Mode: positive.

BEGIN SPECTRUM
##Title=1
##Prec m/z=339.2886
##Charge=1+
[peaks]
* 81.0703   861 = C6H9+
* 83.0859   1068 = C6H11+
* 85.1014   235 = C6H13+
* 93.0701   222 = C7H9+
* 95.0858   1091 = C7H11+
* 97.0650   188 = C6H9O+
* 97.1014   850 = C7H13+
* 107.0856   288 = C8H11+
* 109.1012   713 = C8H13+
* 111.1169   429 = C8H15+
* 121.1012   717 = C9H13+
* 123.1167   291 = C9H15+
* 135.1166   692 = C10H15+
* 149.1323   358 = C11H17+
* 163.1480   199 = C12H19+
* 247.2418   258 = C18H31+ (loss of C3H8O3)
* 265.2523   327 = C18H33O+ (loss of C3H6O2)
* 339.2891   10000 = precursor
END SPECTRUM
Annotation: Composition C21H39O3+; not identified further. Class: Glycerolipids. (p = 1.00). Eluted at 1077 s. CE 25.

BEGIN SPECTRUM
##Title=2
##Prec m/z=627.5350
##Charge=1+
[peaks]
* 79.0547   616 = C6H7+
* 81.0703   1746 = C6H9+
* 83.0859   1141 = C6H11+
* 85.1016   682 = C6H13+
* 91.0546   479 = C7H7+
* 93.0702   1306 = C7H9+
* 95.0858   2134 = C7H11+
* 97.1015   995 = C7H13+
* 107.0858   894 = C8H11+
* 109.1013   1294 = C8H13+
* 121.1012   1414 = C9H13+
* 123.1169   593 = C9H15+
* 135.1168   969 = C10H15+
* 149.1323   519 = C11H17+
* 163.1479   548 = C12H19+
* 265.2523   526 = C18H33O+
* 339.2890   1014 = C21H39O3+
* 627.5331   10000 = precursor
END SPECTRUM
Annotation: Ion C41H71O4+, likely [M+H-H2O]+ of C41H72O5; structure open. (p = 0.96). Eluted at 1079 s. CE 25.

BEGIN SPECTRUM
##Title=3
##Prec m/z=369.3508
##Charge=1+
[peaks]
* 81.0703   420 = C6H9+
* 95.0858   591 = C7H11+
* 109.1013   800 = C8H13+
* 121.1011   324 = C9H13+
* 123.1168   391 = C9H15+
* 135.1167   959 = C10H15+
* 147.1166   1548 = C11H15+
* 149.1323   539 = C11H17+
* 161.1323   1355 = C12H17+
* 175.1478   653 = C13H19+
* 189.1632   400 = C14H21+
* 203.1793   362 = C15H23+
* 215.1792   493 = C16H23+
* 243.2101   516 = C18H27+
* 257.2261   380 = C19H29+
* 259.2414   464 = C19H31+
* 287.2727   400 = C21H35+ (loss of C6H10)
* 369.3508   10000 = precursor
END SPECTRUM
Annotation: Composition C27H45+; not identified further. Class: Steroids and steroid derivatives. (p = 1.00). Eluted at 1079 s. CE 25.

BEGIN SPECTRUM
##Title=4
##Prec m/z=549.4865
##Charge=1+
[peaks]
* 81.0703   1462 = C6H9+
* 83.0859   1349 = C6H11+
* 85.1016   1070 = C6H13+
* 95.0858   2067 = C7H11+
* 97.1014   1169 = C7H13+
* 109.1013   1152 = C8H13+
* 111.1169   542 = C8H15+
* 121.1011   795 = C9H13+
* 123.1168   829 = C9H15+
* 135.1167   737 = C10H15+
* 137.1324   403 = C10H17+
* 149.1323   338 = C11H17+
* 211.2052   409 = C14H27O+
* 219.2109   274 = C16H27+
* 237.2208   626 = C16H29O+
* 239.2366   509 = C16H31O+
* 265.2513   287
* 549.4862   10000 = precursor
END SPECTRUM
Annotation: Composition C35H65O4+; not identified further. Class: Glycerolipids. (p = 1.00). Eluted at 1079 s. CE 25.

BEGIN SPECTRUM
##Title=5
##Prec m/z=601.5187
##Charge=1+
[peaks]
* 79.0546   469 = C6H7+
* 81.0703   2242 = C6H9+
* 83.0859   1180 = C6H11+
* 85.1016   764 = C6H13+
* 93.0701   776 = C7H9+
* 95.0858   2761 = C7H11+
* 97.1014   1105 = C7H13+
* 107.0857   668 = C8H11+
* 109.1013   1512 = C8H13+
* 111.1170   483 = C8H15+
* 121.1012   1134 = C9H13+
* 123.1168   820 = C9H15+
* 135.1167   917 = C10H15+
* 137.1322   481 = C10H17+
* 149.1323   535 = C11H17+
* 265.2508   579
* 339.2895   556 = C21H39O3+
* 601.5176   10000 = precursor
END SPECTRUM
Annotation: Ion C39H69O4+, likely [M+H-H2O]+ of C39H70O5; structure open. Class: Glycerolipids. (p = 0.95). Eluted at 1080 s. CE 25.

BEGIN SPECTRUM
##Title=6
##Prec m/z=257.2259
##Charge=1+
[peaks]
* 81.0703   379 = C6H9+
* 83.0860   172 = C6H11+
* 95.0858   662 = C7H11+
* 107.0855   247 = C8H11+
* 109.1013   656 = C8H13+
* 121.1011   467 = C9H13+
* 123.1169   212 = C9H15+
* 133.1012   323 = C10H13+
* 135.1166   776 = C10H15+
* 147.1165   1093 = C11H15+
* 149.1324   562 = C11H17+
* 161.1322   1144 = C12H17+ (loss of C7H12)
* 163.1476   182 = C12H19+ (loss of C7H10)
* 175.1479   1023 = C13H19+ (loss of C6H10)
* 187.1479   242 = C14H19+ (loss of C5H10)
* 201.1641   424 = C15H21+ (loss of C4H8)
* 215.1275   375
* 257.2261   10000 = precursor
END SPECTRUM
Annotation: Composition C19H29+; not identified further. Class: Steroids and steroid derivatives. (p = 1.00). Eluted at 1080 s. CE 25.

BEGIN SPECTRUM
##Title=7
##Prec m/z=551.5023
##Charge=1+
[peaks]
* 81.0703   1186 = C6H9+
* 83.0859   1265 = C6H11+
* 85.1015   1573 = C6H13+
* 95.0858   2094 = C7H11+
* 97.1014   787 = C7H13+
* 99.1170   239 = C7H15+
* 109.1013   1384 = C8H13+
* 111.1169   276 = C8H15+
* 113.1324   80
* 123.1167   816 = C9H15+
* 125.1326   184 = C9H17+
* 137.1322   413 = C10H17+
* 139.1478   68
* 151.1479   176 = C11H19+
* 165.1638   86 = C12H21+
* 221.2258   173 = C16H29+
* 239.2364   1599 = C16H31O+
* 551.5018   10000 = precursor
END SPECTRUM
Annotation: Composition C35H67O4+; not identified further. Class: Glycerolipids. (p = 1.00). Eluted at 1080 s. CE 25.

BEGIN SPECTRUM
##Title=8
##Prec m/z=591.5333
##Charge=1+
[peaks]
* 81.0702   3106 = C6H9+
* 83.0859   5090 = C6H11+
* 84.0894   793
* 85.1015   10000 = C6H13+
* 95.0858   4073 = C7H11+
* 97.1014   5076 = C7H13+
* 98.1048   983
* 99.1171   1744 = C7H15+
* 109.1012   2689 = C8H13+
* 111.1169   2677 = C8H15+
* 113.1324   809 = C8H17+
* 121.1011   1061 = C9H13+
* 123.1169   1357 = C9H15+
* 125.1323   787 = C9H17+
* 135.1165   1098 = C10H15+
* 137.1324   751 = C10H17+
* 149.1319   736 = C11H17+
* 265.2523   1107 = C18H33O+
END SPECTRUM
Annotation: Ion C38H71O4+, likely [M+H-H2O]+ of C38H72O5; structure open. (p = 0.90). Eluted at 1081 s. CE 25.

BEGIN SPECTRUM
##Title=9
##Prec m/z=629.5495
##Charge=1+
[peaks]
* 81.0702   1624 = C6H9+
* 83.0859   1012 = C6H11+
* 85.1014   344 = C6H13+
* 93.0701   599 = C7H9+
* 95.0858   2050 = C7H11+
* 97.1014   853 = C7H13+
* 107.0856   492 = C8H11+
* 109.1013   1306 = C8H13+
* 111.1169   365 = C8H15+
* 121.1011   982 = C9H13+
* 123.1169   633 = C9H15+
* 135.1167   804 = C10H15+
* 137.1321   318 = C10H17+
* 149.1323   394 = C11H17+
* 265.2515   374
* 339.2887   751 = C21H39O3+
* 341.3041   360 = C21H41O3+
* 629.5482   10000 = precursor
END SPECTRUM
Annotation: Composition C41H73O4+; not identified further. Class: Glycerolipids. (p = 0.99). Eluted at 1081 s. CE 25.

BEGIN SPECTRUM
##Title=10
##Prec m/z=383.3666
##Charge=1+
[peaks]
* 81.0703   3290 = C6H9+
* 95.0858   3348 = C7H11+
* 97.1014   1631 = C7H13+
* 109.1013   2490 = C8H13+
* 123.1168   1771 = C9H15+
* 135.1167   1340 = C10H15+
* 149.1322   1962 = C11H17+
* 161.1321   1531 = C12H17+
* 163.1476   2083 = C12H19+
* 175.1477   2504 = C13H19+
* 189.1635   1960 = C14H21+
* 229.1947   1476 = C17H25+
* 247.2415   1425 = C18H31+
* 271.2414   1365 = C20H31+
* 287.2728   1698 = C21H35+ (loss of C7H12)
* 301.2886   4298 = C22H37+ (loss of C6H10)
* 313.2884   2554 = C23H37+ (loss of C5H10)
* 383.3689   10000 = precursor
END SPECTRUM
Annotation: Composition C28H47+; not identified further. Class: Steroids and steroid derivatives. (p = 0.95). Eluted at 1081 s. CE 25.

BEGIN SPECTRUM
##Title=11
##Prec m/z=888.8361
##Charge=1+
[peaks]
* 81.0703   1161 = C6H9+
* 83.0859   3237 = C6H11+
* 85.1016   3701 = C6H13+
* 95.0858   1571 = C7H11+
* 97.1015   3828 = C7H13+
* 109.1014   1262 = C8H13+
* 111.1169   1726 = C8H15+
* 121.1014   643 = C9H13+
* 123.1170   814 = C9H15+
* 535.5051   984
* 561.5217   703
* 563.5386   5229 = C37H71O3+
* 589.5553   10000 = C39H73O3+
* 591.5686   1610
* 603.5341   2908 = C39H71O4+
* 615.5706   3999 = C41H75O3+
* 617.5872   1454 = C41H77O3+
* 629.5504   1267
END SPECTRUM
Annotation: Ion C57H110NO5+, likely [M+NH4]+ of C57H106O5; structure open. (p = 0.98). Eluted at 1082 s. CE 25.

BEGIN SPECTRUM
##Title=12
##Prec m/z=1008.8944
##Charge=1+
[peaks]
* 81.0703   4421 = C6H9+
* 83.0859   2720 = C6H11+
* 95.0858   4451 = C7H11+
* 97.1014   2206 = C7H13+
* 109.1013   2808 = C8H13+
* 119.0855   2291 = C9H11+
* 121.1012   2522 = C9H13+
* 133.1009   1870 = C10H13+
* 135.1166   2253 = C10H15+
* 203.1790   2830 = C15H23+
* 287.2365   1875 = C20H31O+
* 339.2882   2563
* 625.5175   3604 = C41H69O4+
* 633.5785   2852
* 661.6110   3523
* 687.6275   10000 = C45H83O4+
* 709.6111   4397 = C47H81O4+
* 735.6278   2225 = C49H83O4+
END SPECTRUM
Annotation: Ion C65H118NO6+, likely [M+NH4]+ of C65H114O6; structure open. Class: Glycerolipids. (p = 0.99). Eluted at 1082 s. CE 25.

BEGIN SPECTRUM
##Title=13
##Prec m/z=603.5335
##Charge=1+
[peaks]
* 81.0703   1735 = C6H9+
* 83.0859   1648 = C6H11+
* 85.1016   269 = C6H13+
* 93.0700   403 = C7H9+
* 95.0858   2429 = C7H11+
* 97.1014   1494 = C7H13+
* 107.0856   378 = C8H11+
* 109.1013   1439 = C8H13+
* 111.1170   900 = C8H15+
* 121.1012   1289 = C9H13+
* 123.1168   586 = C9H15+
* 135.1166   1200 = C10H15+
* 137.1323   284 = C10H17+
* 149.1322   604 = C11H17+
* 163.1478   260 = C12H19+
* 247.2411   612
* 265.2520   1592 = C18H33O+
* 603.5331   10000 = precursor
END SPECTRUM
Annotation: Composition C39H71O4+; not identified further. Class: Glycerolipids. (p = 1.00). Eluted at 1082 s. CE 25.

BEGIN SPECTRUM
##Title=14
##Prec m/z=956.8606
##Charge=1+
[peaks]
* 81.0703   2974 = C6H9+
* 83.0859   1819 = C6H11+
* 95.0858   3652 = C7H11+
* 97.1015   1981 = C7H13+
* 109.1013   2263 = C8H13+
* 121.1013   2241 = C9H13+
* 135.1167   1674 = C10H15+
* 205.1948   1707 = C15H25+
* 271.2413   2085 = C20H31+
* 339.2897   1569 = C21H39O3+
* 603.5341   3572 = C39H71O4+
* 627.5325   1506
* 629.5499   2458 = C41H73O4+
* 631.5646   1920 = C41H75O4+
* 633.5806   10000 = C41H77O4+
* 635.5952   2849
* 655.5648   2429 = C43H75O4+
* 657.5809   8149 = C43H77O4+
END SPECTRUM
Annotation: Best ion formula, uncertain: C61H114NO6+. Eluted at 1082 s. CE 25.

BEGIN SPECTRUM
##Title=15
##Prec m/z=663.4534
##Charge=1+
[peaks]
* 81.0703   423
* 83.0860   368
* 85.1016   260
* 95.0858   505
* 97.1014   406
* 109.1014   378
* 383.1401   213 = C22H24O4P+
* 439.2026   1998 = C26H32O4P+
* 495.2648   10000 = C30H40O4P+
* 551.3273   7559 = C34H48O4P+
* 607.3900   4438 = C38H56O4P+ (loss of C4H8)
* 663.4554   1204 = precursor
END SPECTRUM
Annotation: Putatively Tris(2,4-di-tert-butylphenyl)phosphate (C42H63O4P, [M+H]+): CC(C)(C)c1cc(C(C)(C)C)ccc1OP(=O)(Oc1ccc(C(C)(C)C)cc1C(C)(C)C)Oc1ccc(C(C)(C)C)cc1C(C)(C)C. Eluted at 1083 s. CE 25.

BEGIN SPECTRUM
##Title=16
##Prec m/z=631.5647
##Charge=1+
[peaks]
* 81.0703   1486 = C6H9+
* 83.0859   1381 = C6H11+
* 85.1015   258 = C6H13+
* 93.0702   293 = C7H9+
* 95.0858   1981 = C7H11+
* 97.1014   1382 = C7H13+
* 107.0857   293 = C8H11+
* 109.1012   1289 = C8H13+
* 111.1169   632 = C8H15+
* 121.1011   913 = C9H13+
* 123.1167   580 = C9H15+
* 135.1167   923 = C10H15+
* 149.1324   498 = C11H17+
* 247.2419   264 = C18H31+
* 265.2518   787
* 275.2729   224 = C20H35+
* 293.2830   824
* 631.5642   10000 = precursor
END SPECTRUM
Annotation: Composition C41H75O4+; not identified further. Class: Glycerolipids. (p = 0.95). Eluted at 1083 s. CE 25.

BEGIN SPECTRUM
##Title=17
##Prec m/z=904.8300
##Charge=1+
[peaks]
* 81.0704   739 = C6H9+
* 83.0858   742 = C6H11+
* 85.1014   363
* 95.0857   1000 = C7H11+
* 97.1015   672 = C7H13+
* 109.1013   650 = C8H13+
* 111.1171   355
* 121.1014   427 = C9H13+
* 123.1167   320
* 135.1167   477 = C10H15+
* 137.1324   271
* 265.2521   870 = C18H33O+
* 577.5175   2898
* 603.5333   4058 = C39H71O4+
* 604.5359   796
* 605.5483   10000
* 631.5649   2451 = C41H75O4+
* 633.5786   290
END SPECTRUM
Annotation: Level 3: TG 54:2 | C57H106O6 | [M+NH4]+. Eluted at 1083 s. CE 25.

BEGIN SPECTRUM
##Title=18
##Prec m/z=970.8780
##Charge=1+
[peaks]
* 81.0703   4368 = C6H9+
* 83.0860   2663 = C6H11+
* 95.0858   5350 = C7H11+
* 97.1014   2315 = C7H13+
* 109.1014   3914 = C8H13+
* 121.1012   2954 = C9H13+
* 135.1166   2482 = C10H15+
* 617.5512   2242 = C40H73O4+
* 631.5671   2556 = C41H75O4+
* 633.5780   2852
* 643.5652   4249 = C42H75O4+
* 645.5812   3196 = C42H77O4+
* 657.5814   2191 = C43H77O4+
* 659.5939   3588
* 669.5807   4202 = C44H77O4+
* 671.5959   10000 = C44H79O4+
* 673.6124   2961 = C44H81O4+
* 912.8048   2742 = C58H106NO6+ (loss of C4H10)
END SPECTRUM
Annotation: Composition C62H116NO6+; not identified further. Class: Glycerolipids. (p = 0.98). Eluted at 1083 s. CE 25.

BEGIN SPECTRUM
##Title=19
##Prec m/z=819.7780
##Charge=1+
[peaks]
* 81.0701   922 = C6H9+
* 83.0860   1776 = C6H11+
* 85.1015   6250 = C6H13+
* 95.0857   818 = C7H11+
* 97.1013   2081 = C7H13+
* 99.1171   1223 = C7H15+
* 109.1014   780 = C8H13+
* 111.1171   1116 = C8H15+
* 113.1326   554 = C8H17+
* 184.0729   1835 = C9H12O4+•
* 239.2369   598 = C16H31O+
* 257.2474   1163 = C16H33O2+
* 537.5226   4985
* 551.5045   618 = C35H67O4+
* 563.4374   534
* 563.5389   10000 = C37H71O3+
* 565.5518   738
* 577.5214   2754 = C37H69O4+
END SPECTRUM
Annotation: Ion C53H103O5+, likely [M+H]+ of C53H102O5; structure open. Class: Glycerolipids. (p = 0.98). Eluted at 1084 s. CE 25.

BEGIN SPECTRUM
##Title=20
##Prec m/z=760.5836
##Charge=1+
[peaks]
* 86.0968   276
* 184.0729   10000 = C5H15NO4P+
* 760.5842   586 = precursor
END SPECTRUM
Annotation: Ion C42H83NO8P+, likely [M+H]+ of C42H82NO8P; structure open. Class: Glycerophospholipids. (p = 0.94). Eluted at 1084 s. CE 25.

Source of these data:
Sample origin: Homo sapiens
Mass spectrometer: ABI Sciex 6600 TripleTOF
Study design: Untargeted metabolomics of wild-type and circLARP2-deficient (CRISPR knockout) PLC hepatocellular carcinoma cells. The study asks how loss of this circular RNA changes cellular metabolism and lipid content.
This injection: material: Cultured cells; genotype: wild type; strain: PLC/PRF/5 (PLC) hepatocellular carcinoma cell line; chromatography: HILIC; ACQUITY UPLC BEH Amide (100 x 2.1mm,1.7um)
Dataset: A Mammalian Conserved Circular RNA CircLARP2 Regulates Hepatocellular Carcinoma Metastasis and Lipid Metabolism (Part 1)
